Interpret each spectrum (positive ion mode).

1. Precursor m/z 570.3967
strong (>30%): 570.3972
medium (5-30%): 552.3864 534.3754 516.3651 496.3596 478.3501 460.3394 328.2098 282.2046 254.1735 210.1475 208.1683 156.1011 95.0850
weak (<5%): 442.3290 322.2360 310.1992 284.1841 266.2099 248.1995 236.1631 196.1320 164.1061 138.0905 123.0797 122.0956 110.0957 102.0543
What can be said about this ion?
Likely formula C31H55NO8 ([M+H]+, ion C31H56NO8+). RT = 7.0 min.
Fragment ions: 570.3972 = C31H56NO8+ (precursor); 552.3864 = C31H54NO7+ loss of H2O; 534.3754 = C31H52NO6+ loss of 2 H2O; 516.3651 = C31H50NO5+ loss of 3 H2O; 496.3596 = C28H50NO6+ loss of C3H6O2; 478.3501 = C28H48NO5+ loss of C3H8O3; 460.3394 = C28H46NO4+ loss of C3H10O4; 442.3290 = C28H44NO3+ loss of C3H12O5; 328.2098 = C17H30NO5+; 322.2360 = C19H32NO3+; 310.1992 = C17H28NO4+; 284.1841 = C15H26NO4+; 282.2046 = C16H28NO3+; 266.2099 = C16H28NO2+; 254.1735 = C14H24NO3+; 248.1995 = C16H26NO+; 236.1631 = C14H22NO2+; 210.1475 = C12H20NO2+; 208.1683 = C13H22NO+; 196.1320 = C11H18NO2+; 164.1061 = C10H14NO+; 156.1011 = C8H14NO2+; 138.0905 = C8H12NO+; 123.0797 = C8H11O+; 122.0956 = C8H12N+; 110.0957 = C7H12N+; 102.0543 = C4H8NO2+; 95.0850 = C7H11+

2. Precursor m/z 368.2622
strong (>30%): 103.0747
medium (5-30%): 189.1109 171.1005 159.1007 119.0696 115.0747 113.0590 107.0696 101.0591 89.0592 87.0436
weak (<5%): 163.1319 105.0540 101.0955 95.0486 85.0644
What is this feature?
Likely formula C17H34O7 ([M+NH4]+, ion C17H38NO7+). Class: Organooxygen compounds. RT = 7.1 min.
Fragment ions: 189.1109 = C9H17O4+ loss of C8H21NO3; 171.1005 = C9H15O3+ loss of C8H23NO4; 159.1007 = C8H15O3+; 119.0696 = C5H11O3+; 115.0747 = C6H11O2+; 113.0590 = C6H9O2+; 107.0696 = C4H11O3+; 103.0747 = C5H11O2+; 101.0591 = C5H9O2+; 89.0592 = C4H9O2+; 87.0436 = C4H7O2+

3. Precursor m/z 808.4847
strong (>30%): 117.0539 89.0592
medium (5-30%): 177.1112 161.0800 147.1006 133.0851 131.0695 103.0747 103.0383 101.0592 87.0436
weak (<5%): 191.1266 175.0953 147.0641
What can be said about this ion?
Likely formula C36H70O18 ([M+NH4]+, ion C36H74NO18+). RT = 7.0 min.
Fragment ions: 191.1266 = C9H19O4+; 177.1112 = C8H17O4+; 161.0800 = C7H13O4+; 147.1006 = C7H15O3+; 133.0851 = C6H13O3+; 131.0695 = C6H11O3+; 117.0539 = C5H9O3+; 103.0747 = C5H11O2+; 103.0383 = C4H7O3+; 101.0592 = C5H9O2+; 89.0592 = C4H9O2+; 87.0436 = C4H7O2+

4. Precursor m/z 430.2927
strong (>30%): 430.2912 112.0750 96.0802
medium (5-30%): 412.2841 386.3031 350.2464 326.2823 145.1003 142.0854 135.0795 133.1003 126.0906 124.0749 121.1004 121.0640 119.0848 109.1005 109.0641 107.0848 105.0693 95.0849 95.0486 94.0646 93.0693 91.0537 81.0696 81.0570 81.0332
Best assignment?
Composition C26H40NO4+; not identified further. RT = 6.9 min.
Fragment ions: 430.2912 = C26H40NO4+ (precursor); 386.3031 = C25H40NO2+ loss of CO2; 350.2464 = C24H32NO+ loss of C2H8O3; 326.2823 = C23H36N+ loss of C3H4O4; 145.1003 = C11H13+; 142.0854 = C7H12NO2+; 135.0795 = C9H11O+; 133.1003 = C10H13+; 126.0906 = C7H12NO+; 124.0749 = C7H10NO+; 121.1004 = C9H13+; 121.0640 = C8H9O+; 119.0848 = C9H11+; 112.0750 = C6H10NO+; 109.1005 = C8H13+; 109.0641 = C7H9O+; 107.0848 = C8H11+; 105.0693 = C8H9+; 96.0802 = C6H10N+; 95.0849 = C7H11+; 95.0486 = C6H7O+; 94.0646 = C6H8N+; 93.0693 = C7H9+; 91.0537 = C7H7+; 81.0696 = C6H9+; 81.0332 = C5H5O+

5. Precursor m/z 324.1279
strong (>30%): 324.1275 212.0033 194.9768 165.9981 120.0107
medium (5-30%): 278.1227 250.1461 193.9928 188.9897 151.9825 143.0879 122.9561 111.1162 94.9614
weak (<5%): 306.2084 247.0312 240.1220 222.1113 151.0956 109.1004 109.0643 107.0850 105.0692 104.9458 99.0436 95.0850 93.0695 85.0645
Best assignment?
Likely formula C13H25NO4S2 ([M+H]+, ion C13H26NO4S2+). Class: Carboxylic acids and derivatives. RT = 7.1 min.
Fragment ions: 324.1275 = C13H26NO4S2+ (precursor); 278.1227 = C12H24NO2S2+ loss of CH2O2; 250.1461 = C11H24NO3S+ loss of C2H2OS; 212.0033 = C5H10NO4S2+ loss of C8H16; 194.9768 = C5H7O4S2+ loss of C8H19N; 193.9928 = C5H8NO3S2+ loss of C8H18O; 165.9981 = C4H8NO2S2+ loss of C9H18O2; 151.9825 = C3H6NO2S2+ loss of C10H20O2; 143.0879 = C8H15S+ loss of C5H11NO4S; 122.9561 = C2H3O2S2+; 120.0107 = C3H6NO2S+; 111.1162 = C8H15+; 109.1004 = C8H13+; 94.9614 = CH3OS2+
Ranked candidates for C13H25NO4S2 [M+H]+: CCCCCCCCOC(=O)CSSCC(N)C(=O)O (in silico), p=0.14; CCCCC(CC)COC(=O)CSSCC(N)C(=O)O (in silico), p=0.05; none of these, p=0.81

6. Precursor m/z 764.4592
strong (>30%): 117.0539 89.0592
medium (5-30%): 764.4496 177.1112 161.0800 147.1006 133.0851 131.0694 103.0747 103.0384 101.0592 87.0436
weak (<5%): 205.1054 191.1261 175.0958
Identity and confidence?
Likely formula C34H66O17 ([M+NH4]+, ion C34H70NO17+). RT = 7.0 min.
Fragment ions: 191.1261 = C9H19O4+; 177.1112 = C8H17O4+; 175.0958 = C8H15O4+; 161.0800 = C7H13O4+; 147.1006 = C7H15O3+; 133.0851 = C6H13O3+; 131.0694 = C6H11O3+; 117.0539 = C5H9O3+; 103.0747 = C5H11O2+; 103.0384 = C4H7O3+; 101.0592 = C5H9O2+; 89.0592 = C4H9O2+; 87.0436 = C4H7O2+
Ranked candidates for C34H66O17 [M+NH4]+: COC(=O)COCCOCCOCCOCCOCCOCCOCCOCCOCCOCCOCCOCCOCCC(=O)OC(C)(C)C, p=0.06; COC(=O)CCOCCOCCOCCOCCOCCOCCOCCOCCOCCOCCOCCOCCOCC(=O)OC(C)(C)C, p=0.05; none of these, p=0.89

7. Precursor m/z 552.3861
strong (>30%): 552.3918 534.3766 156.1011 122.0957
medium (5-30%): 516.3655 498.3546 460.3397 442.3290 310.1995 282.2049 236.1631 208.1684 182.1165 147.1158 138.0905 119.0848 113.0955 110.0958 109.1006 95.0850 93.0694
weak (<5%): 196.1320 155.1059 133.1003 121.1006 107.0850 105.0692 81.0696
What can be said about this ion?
Not annotated. RT = 6.9 min

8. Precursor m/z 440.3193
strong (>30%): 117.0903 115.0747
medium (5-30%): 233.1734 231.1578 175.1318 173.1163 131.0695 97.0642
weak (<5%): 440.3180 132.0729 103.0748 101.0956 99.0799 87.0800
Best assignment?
Likely formula C21H42O8 ([M+NH4]+, ion C21H46NO8+). Class: Organooxygen compounds. RT = 6.9 min.
Fragment ions: 440.3180 = C21H46NO8+ (precursor); 233.1734 = C12H25O4+; 231.1578 = C12H23O4+; 175.1318 = C9H19O3+; 173.1163 = C9H17O3+; 131.0695 = C6H11O3+; 117.0903 = C6H13O2+; 115.0747 = C6H11O2+; 97.0642 = C6H9O+
Ranked candidates for C21H42O8 [M+NH4]+: CC(O)COC(C)COC(C)COC(C)COC(C)COC(C)COCC1CO1 (in silico), p=0.13; none of these, p=0.87

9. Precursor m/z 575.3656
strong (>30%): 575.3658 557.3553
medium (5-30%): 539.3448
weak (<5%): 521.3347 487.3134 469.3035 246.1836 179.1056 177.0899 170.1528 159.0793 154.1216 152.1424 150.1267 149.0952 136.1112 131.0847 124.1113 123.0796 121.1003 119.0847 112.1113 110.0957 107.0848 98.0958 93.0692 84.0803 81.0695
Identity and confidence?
Likely formula C32H50N2O7 ([M+H]+, ion C32H51N2O7+). RT = 7.0 min.
Fragment ions: 575.3658 = C32H51N2O7+ (precursor); 557.3553 = C32H49N2O6+ loss of H2O; 539.3448 = C32H47N2O5+ loss of 2 H2O; 521.3347 = C32H45N2O4+ loss of 3 H2O; 177.0899 = C11H13O2+; 152.1424 = C10H18N+; 124.1113 = C8H14N+; 112.1113 = C7H14N+; 110.0957 = C7H12N+; 98.0958 = C6H12N+

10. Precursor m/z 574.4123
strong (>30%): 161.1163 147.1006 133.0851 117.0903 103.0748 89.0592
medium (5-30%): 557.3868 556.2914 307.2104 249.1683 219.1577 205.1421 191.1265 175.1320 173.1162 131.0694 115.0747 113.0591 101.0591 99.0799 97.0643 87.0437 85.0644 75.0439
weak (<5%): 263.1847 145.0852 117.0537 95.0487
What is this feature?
Likely formula C27H56O11 ([M+NH4]+, ion C27H60NO11+). Class: Organooxygen compounds. RT = 6.9 min.
Fragment ions: 557.3868 = C27H57O11+ loss of NH3; 307.2104 = C15H31O6+; 249.1683 = C12H25O5+; 219.1577 = C11H23O4+; 205.1421 = C10H21O4+; 191.1265 = C9H19O4+; 175.1320 = C9H19O3+; 173.1162 = C9H17O3+; 161.1163 = C8H17O3+; 147.1006 = C7H15O3+; 145.0852 = C7H13O3+; 133.0851 = C6H13O3+; 131.0694 = C6H11O3+; 117.0903 = C6H13O2+; 117.0537 = C5H9O3+; 115.0747 = C6H11O2+; 113.0591 = C6H9O2+; 103.0748 = C5H11O2+; 101.0591 = C5H9O2+; 99.0799 = C6H11O+; 97.0643 = C6H9O+; 95.0487 = C6H7O+; 89.0592 = C4H9O2+; 87.0437 = C4H7O2+; 85.0644 = C5H9O+; 75.0439 = C3H7O2+

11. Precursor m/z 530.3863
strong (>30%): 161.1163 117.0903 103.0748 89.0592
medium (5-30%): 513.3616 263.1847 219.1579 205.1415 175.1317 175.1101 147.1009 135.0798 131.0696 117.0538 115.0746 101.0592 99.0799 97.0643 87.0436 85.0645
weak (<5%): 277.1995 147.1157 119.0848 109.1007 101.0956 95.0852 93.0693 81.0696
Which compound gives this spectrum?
Likely formula C25H52O10 ([M+NH4]+, ion C25H56NO10+). RT = 6.8 min.
Fragment ions: 513.3616 = C25H53O10+ loss of NH3; 277.1995 = C14H29O5+; 219.1579 = C11H23O4+; 205.1415 = C10H21O4+; 175.1317 = C9H19O3+; 175.1101 = C12H15O+; 161.1163 = C8H17O3+; 147.1009 = C7H15O3+; 135.0798 = C9H11O+; 131.0696 = C6H11O3+; 119.0848 = C9H11+; 117.0903 = C6H13O2+; 117.0538 = C5H9O3+; 115.0746 = C6H11O2+; 109.1007 = C8H13+; 103.0748 = C5H11O2+; 101.0956 = C6H13O+; 101.0592 = C5H9O2+; 99.0799 = C6H11O+; 97.0643 = C6H9O+; 95.0852 = C7H11+; 93.0693 = C7H9+; 89.0592 = C4H9O2+; 87.0436 = C4H7O2+; 85.0645 = C5H9O+; 81.0696 = C6H9+

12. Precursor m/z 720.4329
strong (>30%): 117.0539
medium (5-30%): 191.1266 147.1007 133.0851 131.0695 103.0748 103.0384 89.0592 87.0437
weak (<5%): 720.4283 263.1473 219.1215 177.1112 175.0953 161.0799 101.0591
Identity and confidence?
Likely formula C32H62O16 ([M+NH4]+, ion C32H66NO16+). RT = 6.9 min.
Fragment ions: 720.4283 = C32H66NO16+ (precursor); 191.1266 = C9H19O4+; 175.0953 = C8H15O4+; 161.0799 = C7H13O4+; 147.1007 = C7H15O3+; 133.0851 = C6H13O3+; 131.0695 = C6H11O3+; 117.0539 = C5H9O3+; 103.0748 = C5H11O2+; 103.0384 = C4H7O3+; 101.0591 = C5H9O2+; 89.0592 = C4H9O2+; 87.0437 = C4H7O2+

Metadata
Source given for the study: environmental samples
Instrument: Q Exactive
Preparation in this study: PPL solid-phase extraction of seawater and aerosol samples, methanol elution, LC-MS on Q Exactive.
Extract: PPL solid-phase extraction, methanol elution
Time: bloom 2B
Study: IIN - MART2018 Sea Spray Aerosol
